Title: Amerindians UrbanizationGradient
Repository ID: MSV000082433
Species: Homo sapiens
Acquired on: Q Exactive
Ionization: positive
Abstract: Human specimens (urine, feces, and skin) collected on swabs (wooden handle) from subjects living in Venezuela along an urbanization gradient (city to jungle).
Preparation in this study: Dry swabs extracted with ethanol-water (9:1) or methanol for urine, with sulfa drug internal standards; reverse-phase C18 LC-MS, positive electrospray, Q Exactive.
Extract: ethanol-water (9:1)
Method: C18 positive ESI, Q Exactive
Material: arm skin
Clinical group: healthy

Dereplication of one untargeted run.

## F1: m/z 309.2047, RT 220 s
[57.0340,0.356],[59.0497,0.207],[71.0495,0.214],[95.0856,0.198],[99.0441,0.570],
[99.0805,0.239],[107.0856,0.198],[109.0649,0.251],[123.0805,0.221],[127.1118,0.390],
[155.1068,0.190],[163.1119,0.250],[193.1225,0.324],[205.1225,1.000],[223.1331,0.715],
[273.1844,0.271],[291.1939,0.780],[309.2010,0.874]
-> No annotation.

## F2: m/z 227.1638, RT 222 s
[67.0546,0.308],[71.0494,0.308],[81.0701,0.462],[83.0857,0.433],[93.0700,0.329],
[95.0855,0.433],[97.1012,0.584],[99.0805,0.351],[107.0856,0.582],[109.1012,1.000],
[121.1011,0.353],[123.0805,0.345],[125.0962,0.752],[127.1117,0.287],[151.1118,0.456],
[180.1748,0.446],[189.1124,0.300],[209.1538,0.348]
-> Likely formula C13H22O3 ([M+H]+, ion C13H23O3+).
Peaks: 67.0546 C5H7+ | 71.0494 C4H7O+ | 81.0701 C6H9+ | 83.0857 C6H11+ | 93.0700 C7H9+ | 95.0855 C7H11+ | 97.1012 C7H13+ | 99.0805 C6H11O+ | 107.0856 C8H11+ | 109.1012 C8H13+ | 123.0805 C8H11O+ | 125.0962 C8H13O+ | 127.1117 C8H15O+ | 151.1118 C10H15O+ (C3H8O2 lost) | 209.1538 C13H21O2+ (H2O lost)

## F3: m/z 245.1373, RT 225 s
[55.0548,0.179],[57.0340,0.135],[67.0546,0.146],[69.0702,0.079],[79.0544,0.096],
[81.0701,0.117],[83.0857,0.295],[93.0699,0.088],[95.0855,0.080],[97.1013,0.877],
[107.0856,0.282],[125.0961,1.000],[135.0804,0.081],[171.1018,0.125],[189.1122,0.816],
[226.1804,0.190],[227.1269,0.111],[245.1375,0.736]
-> The ion is C12H21O5+.
Peaks: 55.0548 C4H7+ | 57.0340 C3H5O+ | 67.0546 C5H7+ | 69.0702 C5H9+ | 79.0544 C6H7+ | 81.0701 C6H9+ | 83.0857 C6H11+ | 93.0699 C7H9+ | 95.0855 C7H11+ | 97.1013 C7H13+ | 107.0856 C8H11+ | 125.0961 C8H13O+ | 135.0804 C9H11O+ | 171.1018 C9H15O3+ (C3H6O2 lost) | 189.1122 C9H17O4+ (C3H4O lost) | 227.1269 C12H19O4+ (H2O lost) | 245.1375 C12H21O5+ (precursor)

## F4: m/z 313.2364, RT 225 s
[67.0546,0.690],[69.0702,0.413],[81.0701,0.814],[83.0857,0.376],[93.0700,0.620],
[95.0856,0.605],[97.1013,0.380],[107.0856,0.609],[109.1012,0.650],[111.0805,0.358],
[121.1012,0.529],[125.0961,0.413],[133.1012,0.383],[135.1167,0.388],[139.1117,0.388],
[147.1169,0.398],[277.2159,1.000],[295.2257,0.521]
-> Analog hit: FA 18:2;O3 | [M+H-H2O]+ | delta +2.0157 | +H2. Ion formula C18H33O4+. Reads as two more hydrogens (a reduced form). The formula is firmer than the structure.
Peaks: 67.0546 C5H7+ | 69.0702 C5H9+ | 81.0701 C6H9+ | 83.0857 C6H11+ | 93.0700 C7H9+ | 95.0856 C7H11+ | 97.1013 C7H13+ | 107.0856 C8H11+ | 109.1012 C8H13+ | 111.0805 C7H11O+ | 125.0961 C8H13O+ | 133.1012 C10H13+ | 135.1167 C10H15+ | 139.1117 C9H15O+ | 147.1169 C11H15+ | 277.2159 C18H29O2+ (2 H2O lost) | 295.2257 C18H31O3+ (H2O lost)

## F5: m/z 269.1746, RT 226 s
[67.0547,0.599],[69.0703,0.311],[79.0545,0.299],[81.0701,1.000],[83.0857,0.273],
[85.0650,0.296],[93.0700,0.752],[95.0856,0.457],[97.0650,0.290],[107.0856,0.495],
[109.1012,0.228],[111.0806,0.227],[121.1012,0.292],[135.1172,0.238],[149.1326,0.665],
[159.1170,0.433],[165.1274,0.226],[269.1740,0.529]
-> The ion is C15H25O4+.
Peaks: 67.0547 C5H7+ | 69.0703 C5H9+ | 79.0545 C6H7+ | 81.0701 C6H9+ | 83.0857 C6H11+ | 85.0650 C5H9O+ | 93.0700 C7H9+ | 95.0856 C7H11+ | 97.0650 C6H9O+ | 107.0856 C8H11+ | 109.1012 C8H13+ | 111.0806 C7H11O+ | 135.1172 C10H15+ | 149.1326 C11H17+ | 159.1170 C12H15+ | 165.1274 C11H17O+ | 269.1740 C15H25O4+ (precursor)

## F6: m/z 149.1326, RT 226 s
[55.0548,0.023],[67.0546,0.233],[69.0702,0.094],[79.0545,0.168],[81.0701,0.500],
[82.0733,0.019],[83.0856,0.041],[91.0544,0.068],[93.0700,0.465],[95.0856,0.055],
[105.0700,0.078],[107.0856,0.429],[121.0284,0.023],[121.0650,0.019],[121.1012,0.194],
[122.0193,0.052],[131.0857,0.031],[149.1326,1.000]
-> The ion is C11H17+.
Peaks: 55.0548 C4H7+ (C7H10 lost) | 67.0546 C5H7+ (C6H10 lost) | 69.0702 C5H9+ (C6H8 lost) | 79.0545 C6H7+ (C5H10 lost) | 81.0701 C6H9+ (C5H8 lost) | 83.0856 C6H11+ (C5H6 lost) | 91.0544 C7H7+ (C4H10 lost) | 93.0700 C7H9+ (C4H8 lost) | 95.0856 C7H11+ (C4H6 lost) | 105.0700 C8H9+ (C3H8 lost) | 107.0856 C8H11+ (C3H6 lost) | 149.1326 C11H17+ (precursor)

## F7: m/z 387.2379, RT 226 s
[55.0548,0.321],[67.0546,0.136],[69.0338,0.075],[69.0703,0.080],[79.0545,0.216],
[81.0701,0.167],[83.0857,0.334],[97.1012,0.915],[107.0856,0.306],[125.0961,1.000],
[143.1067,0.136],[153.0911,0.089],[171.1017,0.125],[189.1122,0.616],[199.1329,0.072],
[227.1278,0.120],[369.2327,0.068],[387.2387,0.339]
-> The ion is C20H35O7+.
Peaks: 55.0548 C4H7+ | 67.0546 C5H7+ | 69.0338 C4H5O+ | 69.0703 C5H9+ | 79.0545 C6H7+ | 81.0701 C6H9+ | 83.0857 C6H11+ | 97.1012 C7H13+ | 107.0856 C8H11+ | 125.0961 C8H13O+ | 143.1067 C8H15O2+ | 153.0911 C9H13O2+ | 171.1017 C9H15O3+ | 189.1122 C9H17O4+ | 199.1329 C11H19O3+ | 227.1278 C12H19O4+ | 387.2387 C20H35O7+ (precursor)

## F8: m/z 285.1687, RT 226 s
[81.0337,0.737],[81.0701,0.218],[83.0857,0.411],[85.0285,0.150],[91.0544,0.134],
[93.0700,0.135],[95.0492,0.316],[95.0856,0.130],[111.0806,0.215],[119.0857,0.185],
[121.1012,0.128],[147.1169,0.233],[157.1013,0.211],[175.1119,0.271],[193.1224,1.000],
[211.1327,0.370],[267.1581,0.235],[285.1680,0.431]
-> The ion is C15H25O5+. Likely class: Fatty Acyls.
Peaks: 81.0337 C5H5O+ | 81.0701 C6H9+ | 83.0857 C6H11+ | 85.0285 C4H5O2+ | 91.0544 C7H7+ | 93.0700 C7H9+ | 95.0492 C6H7O+ | 95.0856 C7H11+ | 111.0806 C7H11O+ | 119.0857 C9H11+ | 147.1169 C11H15+ | 157.1013 C12H13+ | 175.1119 C12H15O+ | 193.1224 C12H17O2+ (C3H8O3 lost) | 211.1327 C12H19O3+ (C3H6O2 lost) | 267.1581 C15H23O4+ (H2O lost) | 285.1680 C15H25O5+ (precursor)

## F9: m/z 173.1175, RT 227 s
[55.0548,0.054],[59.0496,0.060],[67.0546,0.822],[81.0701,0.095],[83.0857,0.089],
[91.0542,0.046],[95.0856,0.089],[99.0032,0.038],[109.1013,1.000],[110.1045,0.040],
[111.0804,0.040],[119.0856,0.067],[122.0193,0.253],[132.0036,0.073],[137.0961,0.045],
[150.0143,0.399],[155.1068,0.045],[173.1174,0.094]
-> Likely formula C9H16O3 ([M+H]+, ion C9H17O3+).
Possible structures for C9H16O3 [M+H]+ (probability): 11% FA 9:1+1O, O=CCCCCCCCC(=O)O | 89% not listed
Peaks: 55.0548 C4H7+ | 59.0496 C3H7O+ | 67.0546 C5H7+ | 81.0701 C6H9+ (C3H8O3 lost) | 83.0857 C6H11+ (C3H6O3 lost) | 91.0542 C7H7+ (C2H10O3 lost) | 95.0856 C7H11+ (C2H6O3 lost) | 109.1013 C8H13+ (CH2O2 + H2O lost) | 111.0804 C7H11O+ (C2H6O2 lost) | 119.0856 C9H11+ (3 H2O lost) | 137.0961 C9H13O+ (2 H2O lost) | 155.1068 C9H15O2+ (H2O lost) | 173.1174 C9H17O3+ (precursor)

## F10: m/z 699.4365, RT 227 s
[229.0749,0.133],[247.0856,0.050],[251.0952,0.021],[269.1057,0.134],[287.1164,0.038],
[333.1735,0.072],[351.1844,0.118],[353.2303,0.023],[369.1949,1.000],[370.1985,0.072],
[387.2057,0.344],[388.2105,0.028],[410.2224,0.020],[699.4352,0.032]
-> Not annotated.

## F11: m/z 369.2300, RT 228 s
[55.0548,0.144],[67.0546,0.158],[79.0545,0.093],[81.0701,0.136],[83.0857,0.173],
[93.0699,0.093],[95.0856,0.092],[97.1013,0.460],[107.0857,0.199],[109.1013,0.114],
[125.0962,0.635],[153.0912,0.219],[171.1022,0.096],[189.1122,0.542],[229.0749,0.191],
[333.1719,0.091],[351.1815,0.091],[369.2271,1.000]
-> The ion is C20H33O6+.
Peaks: 55.0548 C4H7+ | 67.0546 C5H7+ | 79.0545 C6H7+ | 81.0701 C6H9+ | 83.0857 C6H11+ | 93.0699 C7H9+ | 95.0856 C7H11+ | 97.1013 C7H13+ | 107.0857 C8H11+ | 109.1013 C8H13+ | 125.0962 C8H13O+ | 153.0912 C9H13O2+ | 171.1022 C9H15O3+ | 189.1122 C9H17O4+ | 369.2271 C20H33O6+ (precursor)

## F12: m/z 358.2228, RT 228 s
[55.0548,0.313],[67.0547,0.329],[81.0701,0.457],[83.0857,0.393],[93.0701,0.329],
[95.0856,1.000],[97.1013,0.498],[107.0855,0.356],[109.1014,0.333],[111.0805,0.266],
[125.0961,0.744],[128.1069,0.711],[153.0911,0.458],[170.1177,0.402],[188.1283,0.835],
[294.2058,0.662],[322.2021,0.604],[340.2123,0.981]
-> The ion is C18H32NO6+. Likely class: Fatty Acyls.
Peaks: 55.0548 C4H7+ | 67.0547 C5H7+ | 81.0701 C6H9+ | 83.0857 C6H11+ | 93.0701 C7H9+ | 95.0856 C7H11+ | 97.1013 C7H13+ | 107.0855 C8H11+ | 109.1014 C8H13+ | 111.0805 C7H11O+ | 125.0961 C8H13O+ | 128.1069 C7H14NO+ | 153.0911 C9H13O2+ | 170.1177 C9H16NO2+ | 188.1283 C9H18NO3+ | 294.2058 C17H28NO3+ (CH2O2 + H2O lost) | 322.2021 C18H28NO4+ (2 H2O lost) | 340.2123 C18H30NO5+ (H2O lost)

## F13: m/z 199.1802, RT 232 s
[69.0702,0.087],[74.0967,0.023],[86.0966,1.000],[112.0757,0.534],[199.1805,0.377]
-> Likely formula C11H22N2O ([M+H]+, ion C11H23N2O+). Likely class: Piperidines.
Possible structures for C11H22N2O [M+H]+ (probability): 26% N-(3-methylbutyl)piperidine-1-carboxamide, CC(C)CCNC(=O)N1CCCCC1 | 8% N-(2-methylbutyl)piperidine-1-carboxamide, CCC(C)CNC(=O)N1CCCCC1 | 8% N-pentylpiperidine-1-carboxamide, CCCCCNC(=O)N1CCCCC1 | 3% N-(2,2-dimethylpropyl)piperidine-1-carboxamide, CC(C)(C)CNC(=O)N1CCCCC1 | 55% not listed
Peaks: 69.0702 C5H9+ | 86.0966 C5H12N+ | 112.0757 C6H10NO+ (C5H13N lost) | 199.1805 C11H23N2O+ (precursor)

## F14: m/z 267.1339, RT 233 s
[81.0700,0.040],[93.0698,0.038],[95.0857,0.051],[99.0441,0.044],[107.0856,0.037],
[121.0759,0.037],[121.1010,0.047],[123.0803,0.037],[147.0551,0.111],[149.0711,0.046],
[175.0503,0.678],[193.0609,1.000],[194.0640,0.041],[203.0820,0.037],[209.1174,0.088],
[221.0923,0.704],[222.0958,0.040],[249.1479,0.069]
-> Likely formula C13H18N2O4 ([M+H]+, ion C13H19N2O4+).
Possible structures for C13H18N2O4 [M+H]+ (probability): 12% N,N-bis(ethoxycarbonyl)-4-methyl-1,3-phenylenediamine, CCOC(=O)Nc1ccc(C)c(NC(=O)OCC)c1 | 88% not listed
Peaks: 81.0700 C6H9+ | 95.0857 C7H11+ | 99.0441 C5H7O2+ | 147.0551 C8H7N2O+ | 149.0711 C8H9N2O+ | 193.0609 C9H9N2O3+ (C4H10O lost) | 209.1174 C12H17O3+ (CH2N2O lost) | 221.0923 C11H13N2O3+ (C2H6O lost)

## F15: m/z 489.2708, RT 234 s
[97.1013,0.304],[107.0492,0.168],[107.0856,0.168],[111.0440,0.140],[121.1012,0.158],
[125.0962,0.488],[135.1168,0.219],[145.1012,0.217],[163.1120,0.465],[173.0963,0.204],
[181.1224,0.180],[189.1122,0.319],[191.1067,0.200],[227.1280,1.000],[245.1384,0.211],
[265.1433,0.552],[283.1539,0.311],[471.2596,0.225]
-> The ion is C24H41O10+.
Peaks: 97.1013 C7H13+ | 107.0492 C7H7O+ | 107.0856 C8H11+ | 111.0440 C6H7O2+ | 125.0962 C8H13O+ | 135.1168 C10H15+ | 145.1012 C11H13+ | 163.1120 C11H15O+ | 173.0963 C12H13O+ | 181.1224 C11H17O2+ | 189.1122 C9H17O4+ | 191.1067 C12H15O2+ | 227.1280 C12H19O4+ | 245.1384 C12H21O5+ | 265.1433 C15H21O4+ | 283.1539 C15H23O5+ | 471.2596 C24H39O9+ (H2O lost)

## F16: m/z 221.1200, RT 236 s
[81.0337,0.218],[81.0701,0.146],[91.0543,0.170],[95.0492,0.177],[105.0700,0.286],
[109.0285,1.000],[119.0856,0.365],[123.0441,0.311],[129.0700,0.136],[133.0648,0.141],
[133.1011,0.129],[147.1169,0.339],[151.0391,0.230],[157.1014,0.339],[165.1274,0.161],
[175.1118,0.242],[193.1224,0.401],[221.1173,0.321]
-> The ion is C13H17O3+.
Peaks: 81.0337 C5H5O+ | 81.0701 C6H9+ | 91.0543 C7H7+ | 95.0492 C6H7O+ | 105.0700 C8H9+ | 109.0285 C6H5O2+ | 119.0856 C9H11+ | 123.0441 C7H7O2+ (C6H10O lost) | 129.0700 C10H9+ (C3H8O3 lost) | 133.0648 C9H9O+ (C4H8O2 lost) | 133.1011 C10H13+ (C3H4O3 lost) | 147.1169 C11H15+ (C2H2O3 lost) | 151.0391 C8H7O3+ (C5H10 lost) | 157.1014 C12H13+ (CH2O2 + H2O lost) | 165.1274 C11H17O+ (C2O2 lost) | 175.1118 C12H15O+ (CH2O2 lost) | 193.1224 C12H17O2+ (CO lost) | 221.1173 C13H17O3+ (precursor)

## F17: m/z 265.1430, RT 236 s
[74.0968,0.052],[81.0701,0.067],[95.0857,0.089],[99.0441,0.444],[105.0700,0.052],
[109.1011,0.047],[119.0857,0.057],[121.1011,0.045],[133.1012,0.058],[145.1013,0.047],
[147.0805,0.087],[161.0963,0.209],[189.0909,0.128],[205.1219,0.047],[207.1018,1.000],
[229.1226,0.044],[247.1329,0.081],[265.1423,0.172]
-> The ion is C15H21O4+.
Peaks: 81.0701 C6H9+ | 95.0857 C7H11+ | 99.0441 C5H7O2+ | 105.0700 C8H9+ | 109.1011 C8H13+ | 119.0857 C9H11+ | 133.1012 C10H13+ | 145.1013 C11H13+ | 147.0805 C10H11O+ | 161.0963 C11H13O+ | 189.0909 C12H13O2+ (C3H8O2 lost) | 205.1219 C13H17O2+ (C2H4O2 lost) | 207.1018 C12H15O3+ (C3H6O lost) | 229.1226 C15H17O2+ (2 H2O lost) | 247.1329 C15H19O3+ (H2O lost) | 265.1423 C15H21O4+ (precursor)

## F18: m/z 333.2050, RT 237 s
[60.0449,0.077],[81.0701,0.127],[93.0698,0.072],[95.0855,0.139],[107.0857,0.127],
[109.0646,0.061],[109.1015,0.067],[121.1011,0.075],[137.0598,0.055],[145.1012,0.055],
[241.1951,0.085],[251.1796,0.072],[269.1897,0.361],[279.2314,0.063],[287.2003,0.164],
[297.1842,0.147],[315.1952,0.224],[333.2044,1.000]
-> The ion is C20H29O4+.
Peaks: 81.0701 C6H9+ | 93.0698 C7H9+ | 95.0855 C7H11+ | 107.0857 C8H11+ | 109.0646 C7H9O+ | 109.1015 C8H13+ | 137.0598 C8H9O2+ | 145.1012 C11H13+ | 241.1951 C18H25+ (C2H4O4 lost) | 251.1796 C19H23+ (CH6O4 lost) | 269.1897 C19H25O+ (CH2O2 + H2O lost) | 287.2003 C19H27O2+ (CH2O2 lost) | 297.1842 C20H25O2+ (2 H2O lost) | 315.1952 C20H27O3+ (H2O lost) | 333.2044 C20H29O4+ (precursor)

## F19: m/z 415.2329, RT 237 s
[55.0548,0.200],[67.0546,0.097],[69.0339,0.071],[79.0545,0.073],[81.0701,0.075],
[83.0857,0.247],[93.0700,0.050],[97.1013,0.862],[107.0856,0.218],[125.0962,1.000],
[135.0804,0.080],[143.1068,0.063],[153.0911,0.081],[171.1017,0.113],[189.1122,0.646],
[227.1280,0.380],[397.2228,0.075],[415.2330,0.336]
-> The ion is C21H35O8+.
Peaks: 55.0548 C4H7+ | 67.0546 C5H7+ | 69.0339 C4H5O+ | 79.0545 C6H7+ | 81.0701 C6H9+ | 83.0857 C6H11+ | 93.0700 C7H9+ | 97.1013 C7H13+ | 107.0856 C8H11+ | 125.0962 C8H13O+ | 135.0804 C9H11O+ | 143.1068 C8H15O2+ | 153.0911 C9H13O2+ | 171.1017 C9H15O3+ | 189.1122 C9H17O4+ | 227.1280 C12H19O4+ | 397.2228 C21H33O7+ (H2O lost) | 415.2330 C21H35O8+ (precursor)

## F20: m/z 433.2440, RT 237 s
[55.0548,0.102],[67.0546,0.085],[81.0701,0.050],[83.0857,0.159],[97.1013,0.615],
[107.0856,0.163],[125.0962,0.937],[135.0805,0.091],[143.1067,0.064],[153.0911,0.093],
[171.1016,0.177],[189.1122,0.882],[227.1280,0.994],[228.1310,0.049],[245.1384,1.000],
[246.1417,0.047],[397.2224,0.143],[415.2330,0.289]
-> Ion formula probably C21H37O9+.
Peaks: 55.0548 C4H7+ | 67.0546 C5H7+ | 81.0701 C6H9+ | 83.0857 C6H11+ | 97.1013 C7H13+ | 107.0856 C8H11+ | 125.0962 C8H13O+ | 135.0805 C9H11O+ | 143.1067 C8H15O2+ | 153.0911 C9H13O2+ | 171.1016 C9H15O3+ | 189.1122 C9H17O4+ | 227.1280 C12H19O4+ | 245.1384 C12H21O5+ | 397.2224 C21H33O7+ (2 H2O lost) | 415.2330 C21H35O8+ (H2O lost)

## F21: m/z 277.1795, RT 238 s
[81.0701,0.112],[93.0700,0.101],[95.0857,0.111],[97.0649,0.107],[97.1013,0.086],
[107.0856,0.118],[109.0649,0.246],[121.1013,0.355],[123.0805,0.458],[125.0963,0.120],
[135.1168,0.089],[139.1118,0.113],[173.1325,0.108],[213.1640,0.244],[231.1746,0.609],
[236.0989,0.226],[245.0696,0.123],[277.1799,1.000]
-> The ion is C17H25O3+.
Peaks: 81.0701 C6H9+ | 93.0700 C7H9+ | 95.0857 C7H11+ | 97.0649 C6H9O+ | 97.1013 C7H13+ | 107.0856 C8H11+ | 109.0649 C7H9O+ | 123.0805 C8H11O+ | 125.0963 C8H13O+ | 135.1168 C10H15+ | 139.1118 C9H15O+ | 173.1325 C13H17+ | 213.1640 C16H21+ (CH2O2 + H2O lost) | 231.1746 C16H23O+ (CH2O2 lost) | 277.1799 C17H25O3+ (precursor)

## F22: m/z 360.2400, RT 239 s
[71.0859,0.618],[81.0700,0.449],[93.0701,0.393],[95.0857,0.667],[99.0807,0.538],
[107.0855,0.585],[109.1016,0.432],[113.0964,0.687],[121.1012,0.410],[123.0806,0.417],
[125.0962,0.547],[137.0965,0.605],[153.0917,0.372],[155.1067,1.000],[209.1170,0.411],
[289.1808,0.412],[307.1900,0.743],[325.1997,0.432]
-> Likely formula C18H30O6 ([M+NH4]+, ion C18H34NO6+).
Peaks: 71.0859 C5H11+ | 81.0700 C6H9+ | 93.0701 C7H9+ | 95.0857 C7H11+ | 99.0807 C6H11O+ | 107.0855 C8H11+ | 109.1016 C8H13+ | 113.0964 C7H13O+ | 123.0806 C8H11O+ | 125.0962 C8H13O+ | 137.0965 C9H13O+ | 153.0917 C9H13O2+ | 155.1067 C9H15O2+ | 289.1808 C18H25O3+ (H9NO3 lost) | 307.1900 C18H27O4+ (2 H2O + NH3 lost) | 325.1997 C18H29O5+ (H2O + NH3 lost)

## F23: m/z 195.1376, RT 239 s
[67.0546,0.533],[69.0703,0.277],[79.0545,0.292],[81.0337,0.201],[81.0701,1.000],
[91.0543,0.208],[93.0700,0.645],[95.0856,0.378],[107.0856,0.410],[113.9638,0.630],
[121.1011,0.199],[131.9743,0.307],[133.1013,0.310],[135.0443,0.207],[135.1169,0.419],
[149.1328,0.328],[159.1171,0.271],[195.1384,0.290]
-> The ion is C12H19O2+.
Peaks: 67.0546 C5H7+ | 69.0703 C5H9+ | 79.0545 C6H7+ | 81.0337 C5H5O+ | 81.0701 C6H9+ | 91.0543 C7H7+ | 93.0700 C7H9+ | 95.0856 C7H11+ | 107.0856 C8H11+ (C4H8O2 lost) | 133.1013 C10H13+ (C2H6O2 lost) | 135.1169 C10H15+ (C2H4O2 lost) | 149.1328 C11H17+ (CH2O2 lost) | 159.1171 C12H15+ (2 H2O lost) | 195.1384 C12H19O2+ (precursor)

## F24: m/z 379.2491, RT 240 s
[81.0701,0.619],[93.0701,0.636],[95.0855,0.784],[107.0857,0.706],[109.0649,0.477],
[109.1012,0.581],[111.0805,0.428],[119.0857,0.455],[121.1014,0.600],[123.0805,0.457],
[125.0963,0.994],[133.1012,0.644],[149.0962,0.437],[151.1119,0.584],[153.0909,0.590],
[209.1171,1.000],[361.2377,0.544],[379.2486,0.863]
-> Likely formula C22H34O5 ([M+H]+, ion C22H35O5+).
Peaks: 81.0701 C6H9+ | 93.0701 C7H9+ | 95.0855 C7H11+ | 107.0857 C8H11+ | 109.0649 C7H9O+ | 109.1012 C8H13+ | 111.0805 C7H11O+ | 119.0857 C9H11+ | 123.0805 C8H11O+ | 125.0963 C8H13O+ | 133.1012 C10H13+ | 149.0962 C10H13O+ | 151.1119 C10H15O+ | 153.0909 C9H13O2+ | 209.1171 C12H17O3+ | 361.2377 C22H33O4+ (H2O lost) | 379.2486 C22H35O5+ (precursor)

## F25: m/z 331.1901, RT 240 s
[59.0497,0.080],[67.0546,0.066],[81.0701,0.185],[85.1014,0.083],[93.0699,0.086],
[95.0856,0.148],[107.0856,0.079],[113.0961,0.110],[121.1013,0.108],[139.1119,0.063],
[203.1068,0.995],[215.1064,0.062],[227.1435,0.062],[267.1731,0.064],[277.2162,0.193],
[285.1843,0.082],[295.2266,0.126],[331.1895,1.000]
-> The ion is C20H27O4+. Likely class: Prenol lipids.
Peaks: 59.0497 C3H7O+ | 67.0546 C5H7+ | 81.0701 C6H9+ | 85.1014 C6H13+ | 93.0699 C7H9+ | 95.0856 C7H11+ | 107.0856 C8H11+ | 113.0961 C7H13O+ | 139.1119 C9H15O+ | 203.1068 C13H15O2+ | 215.1064 C14H15O2+ | 227.1435 C16H19O+ | 267.1731 C19H23O+ (CH2O2 + H2O lost) | 285.1843 C19H25O2+ (CH2O2 lost) | 331.1895 C20H27O4+ (precursor)

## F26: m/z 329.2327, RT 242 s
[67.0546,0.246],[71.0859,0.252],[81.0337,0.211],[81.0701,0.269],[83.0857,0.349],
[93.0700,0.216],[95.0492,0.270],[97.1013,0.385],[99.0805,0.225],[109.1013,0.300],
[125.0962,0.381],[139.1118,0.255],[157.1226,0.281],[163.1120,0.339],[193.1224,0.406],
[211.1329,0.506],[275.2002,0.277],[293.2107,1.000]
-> The ion is C18H33O5+.
Peaks: 67.0546 C5H7+ | 71.0859 C5H11+ | 81.0337 C5H5O+ | 81.0701 C6H9+ | 83.0857 C6H11+ | 93.0700 C7H9+ | 95.0492 C6H7O+ | 97.1013 C7H13+ | 99.0805 C6H11O+ | 109.1013 C8H13+ | 125.0962 C8H13O+ | 139.1118 C9H15O+ | 157.1226 C9H17O2+ | 163.1120 C11H15O+ | 211.1329 C12H19O3+ | 275.2002 C18H27O2+ (3 H2O lost) | 293.2107 C18H29O3+ (2 H2O lost)

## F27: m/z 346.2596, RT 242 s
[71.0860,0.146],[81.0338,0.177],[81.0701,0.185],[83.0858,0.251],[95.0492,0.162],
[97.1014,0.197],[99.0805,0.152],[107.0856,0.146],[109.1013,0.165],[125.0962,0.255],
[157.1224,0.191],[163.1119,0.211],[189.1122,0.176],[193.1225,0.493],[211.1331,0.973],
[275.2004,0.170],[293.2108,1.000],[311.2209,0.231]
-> Likely formula C18H32O5 ([M+NH4]+, ion C18H36NO5+).
Peaks: 71.0860 C5H11+ | 81.0338 C5H5O+ | 81.0701 C6H9+ | 83.0858 C6H11+ | 95.0492 C6H7O+ | 97.1014 C7H13+ | 99.0805 C6H11O+ | 107.0856 C8H11+ | 109.1013 C8H13+ | 125.0962 C8H13O+ | 157.1224 C9H17O2+ | 163.1119 C11H15O+ | 189.1122 C9H17O4+ | 275.2004 C18H27O2+ (H9NO3 lost) | 293.2108 C18H29O3+ (2 H2O + NH3 lost) | 311.2209 C18H31O4+ (H2O + NH3 lost)

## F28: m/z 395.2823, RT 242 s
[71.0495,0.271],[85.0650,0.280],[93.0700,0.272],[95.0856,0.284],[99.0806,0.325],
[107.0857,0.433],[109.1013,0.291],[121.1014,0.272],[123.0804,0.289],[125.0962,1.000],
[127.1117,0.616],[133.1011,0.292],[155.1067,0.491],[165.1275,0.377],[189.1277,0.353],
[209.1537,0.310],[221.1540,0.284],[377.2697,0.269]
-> The ion is C23H39O5+.
Peaks: 71.0495 C4H7O+ | 85.0650 C5H9O+ | 93.0700 C7H9+ | 95.0856 C7H11+ | 99.0806 C6H11O+ | 107.0857 C8H11+ | 109.1013 C8H13+ | 123.0804 C8H11O+ | 125.0962 C8H13O+ | 127.1117 C8H15O+ | 133.1011 C10H13+ | 155.1067 C9H15O2+ | 165.1275 C11H17O+ | 189.1277 C13H17O+ | 209.1537 C13H21O2+ | 221.1540 C14H21O2+ | 377.2697 C23H37O4+ (H2O lost)

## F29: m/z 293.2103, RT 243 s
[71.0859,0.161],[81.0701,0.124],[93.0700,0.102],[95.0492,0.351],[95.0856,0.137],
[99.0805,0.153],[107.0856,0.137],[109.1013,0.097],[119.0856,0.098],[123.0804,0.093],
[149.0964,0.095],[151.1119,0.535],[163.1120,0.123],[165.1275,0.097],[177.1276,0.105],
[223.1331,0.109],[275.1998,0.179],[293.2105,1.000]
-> The ion is C18H29O3+.
Peaks: 71.0859 C5H11+ | 81.0701 C6H9+ | 93.0700 C7H9+ | 95.0492 C6H7O+ | 95.0856 C7H11+ | 99.0805 C6H11O+ | 107.0856 C8H11+ | 109.1013 C8H13+ | 119.0856 C9H11+ | 123.0804 C8H11O+ | 149.0964 C10H13O+ | 151.1119 C10H15O+ | 163.1120 C11H15O+ | 165.1275 C11H17O+ | 177.1276 C12H17O+ | 223.1331 C13H19O3+ (C5H10 lost) | 275.1998 C18H27O2+ (H2O lost) | 293.2105 C18H29O3+ (precursor)
